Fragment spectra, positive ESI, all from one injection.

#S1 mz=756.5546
40.9607 10
137.1623 4
175.1494 11
184.0727 100 C5H15NO4P+
184.1689 6 C11H22NO+
184.2042 4
187.9913 3
199.0714 3
278.1962 4
294.9475 3
297.9243 4
470.1410 3
477.3311 3
500.3026 15
500.3780 3
562.8088 3
566.7985 6
581.7266 3
613.0732 3
711.7952 4
712.6000 8
756.5596 15 C42H79NO8P+ precursor
ID: Level 3: PC 34:3 | C42H78NO8P | [M+H]+. Sum composition; the individual chains are not resolved. Eluted at 288 s.

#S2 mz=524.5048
57.0679 4
82.0702 4
85.1009 2
97.0979 2
97.1153 2
104.1058 2
121.0987 2
238.2494 2
250.2527 43 C17H32N+
251.2486 3
252.2699 14
252.8854 3
252.9193 2
252.9583 2
262.9076 2
264.2689 100 C18H34N+
265.2576 3
268.2634 15 C17H34NO+
269.2523 3
282.2785 18 C18H36NO+
476.4675 2
506.4882 6
ID: Cer 33:1;O2, C33H65NO3, [M+H]+; ceramide by its class-specific fragments. Only the total of carbons and double bonds is known. Eluted at 323 s.

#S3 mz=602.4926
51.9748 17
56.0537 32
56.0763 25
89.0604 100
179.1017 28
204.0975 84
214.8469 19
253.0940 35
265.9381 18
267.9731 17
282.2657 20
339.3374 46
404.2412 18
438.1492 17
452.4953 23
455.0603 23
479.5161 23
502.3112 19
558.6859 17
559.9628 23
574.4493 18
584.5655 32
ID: Unknown. Eluted at 351 s.

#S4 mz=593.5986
44.0493 6 C2H6N+
125.9805 2
210.2065 2
228.2232 2
309.3256 55 C20H41N2+
310.3087 100 C20H40NO+
313.6633 3
322.3434 6
323.6871 2
325.2735 2
327.3343 78 C20H43N2O+
328.3105 2
350.9838 5
355.3623 7
362.2286 4
369.0339 2
467.1987 2
472.2606 2
478.3214 2
488.3479 2
493.6653 2
549.2559 2
ID: Likely formula C38H76N2O2 ([M+H]+, ion C38H77N2O2+). Class: Fatty Acyls. Estimated probability 0.95. Eluted at 464 s.
Chance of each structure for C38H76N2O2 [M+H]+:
CCCCCCCCCCCCCCCCCC(=O)NCCNC(=O)CCCCCCCCCCCCCCCCC: 0.52
not listed: 0.48

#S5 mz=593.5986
52.0245 3
61.0757 10 C2H9N2+
74.8969 2
102.9699 3
158.9601 2
252.8994 9
280.2139 3
281.2903 3
282.2777 18 C18H36NO+
282.3215 4
309.3234 54
310.2553 4
310.3101 100 C20H40NO+
312.0197 3
327.3379 46 C20H43N2O+
328.3571 3
328.9826 2
481.3039 2
535.8871 4
540.0005 2
540.2549 3
593.6004 29 C38H77N2O2+ precursor
ID: Composition C38H77N2O2+; not identified further. Estimated probability 1.00. Eluted at 472 s.
Chance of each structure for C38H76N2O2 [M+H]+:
CCCCCCCCCCCCCCCCCC(=O)NCCNC(=O)CCCCCCCCCCCCCCCCC: 0.21
CC(C)CCCCCCCCCCCCCCC(=O)NCCNC(=O)CCCCCCCCCCCCCCC(C)C: 0.15
not listed: 0.64

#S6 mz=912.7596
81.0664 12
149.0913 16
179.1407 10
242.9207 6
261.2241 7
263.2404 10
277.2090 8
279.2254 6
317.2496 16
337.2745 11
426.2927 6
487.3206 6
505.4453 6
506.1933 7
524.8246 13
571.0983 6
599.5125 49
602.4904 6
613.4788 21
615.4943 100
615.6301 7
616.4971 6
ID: No confident match or formula. Eluted at 515 s.

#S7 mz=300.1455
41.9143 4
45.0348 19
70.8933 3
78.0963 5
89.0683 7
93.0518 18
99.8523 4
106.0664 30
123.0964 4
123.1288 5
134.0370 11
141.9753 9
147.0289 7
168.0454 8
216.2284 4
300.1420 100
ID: No annotation. Eluted at 553 s.

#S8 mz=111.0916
46.9700 8
54.0394 25
55.0408 9
56.0497 76 C3H6N+
69.9982 11
83.0576 13
96.0666 20
111.0925 100 C6H11N2+ precursor
ID: Composition C6H11N2+; not identified further. Estimated probability 1.00. Eluted at 559 s.

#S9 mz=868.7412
55.0511 5
95.0837 6
119.0845 5 C9H11+
133.1006 7 C10H13+
135.1239 5
161.1312 6 C12H17+
261.2197 29 C18H29O+
261.2661 5
313.2683 7
335.2611 4
571.4654 16
573.4828 100 C37H65O4+
573.6100 7
573.7017 5
574.4916 6
595.4753 69 C35H65NO6+•
595.6663 5
597.4881 10 C39H65O4+
599.5164 5
833.7255 6
851.7064 19 C55H95O6+
868.7292 5 C55H98NO6+ precursor
ID: Composition C55H98NO6+; not identified further. Class: Glycerolipids. Estimated probability 0.99. Eluted at 567 s.

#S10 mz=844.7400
107.0843 5 C8H11+
123.1170 14 C9H15+
177.1922 4
263.2344 5
285.2387 9
545.4716 18
546.5371 4
547.4694 92 C35H63O4+
547.5858 9
548.4608 9
549.5017 7
550.4934 7
573.4859 100 C37H65O4+
573.8435 5
574.5025 12 C33H68NO6+
575.5087 13
599.5027 22 C39H67O4+
599.6231 6
601.5121 12
624.7482 4
656.3645 4
715.5975 7
ID: Level 3: TG 50:4 | C53H94O6 | [M+NH4]+. Eluted at 583 s.

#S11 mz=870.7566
41.0410 3
45.0480 4
97.0645 2
97.0974 5
135.1160 2
243.2059 3
245.2167 2
263.2328 5
337.2672 4
347.9041 4
411.3907 4
461.3607 4 C29H49O4+
531.3987 4
571.4644 4
573.4875 100 C37H65O4+
574.4641 4
575.5036 3
599.5012 59 C39H67O4+
600.5231 4
601.5034 4
835.7001 3
853.7236 8 C55H97O6+
ID: triacylglycerol; TG 52:5; C55H96O6; [M+NH4]+. Eluted at 586 s.

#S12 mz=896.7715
69.0650 8
95.0889 7
133.0990 15
159.1109 8
201.1586 7
203.1803 15 C15H23+
245.2153 6
261.2112 7
263.2279 5
287.2655 6
317.2481 15 C21H33O2+
335.2740 6 C25H35+
575.5146 48 C41H67O+
576.5612 6
593.5062 10
597.4886 29 C39H65O4+
599.5076 100
599.7355 5
601.5065 24 C38H67NO4+•
861.7205 10
879.7404 45 C57H99O6+
880.7366 9 C56H98NO6+
ID: Composition C57H102NO6+; not identified further. Class: Glycerolipids. Estimated probability 0.99. Eluted at 606 s.

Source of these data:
Species: Canis lupus familiaris
Material: colon contents (pooled)
Method: LC-QTOF CSH column, positive mode, MS/MS
Project: Metabolomics Workbench ST000328 - GNPS - Primary metabolites at different points along dog gastrointestinal tract (CSH chromatography)
Repository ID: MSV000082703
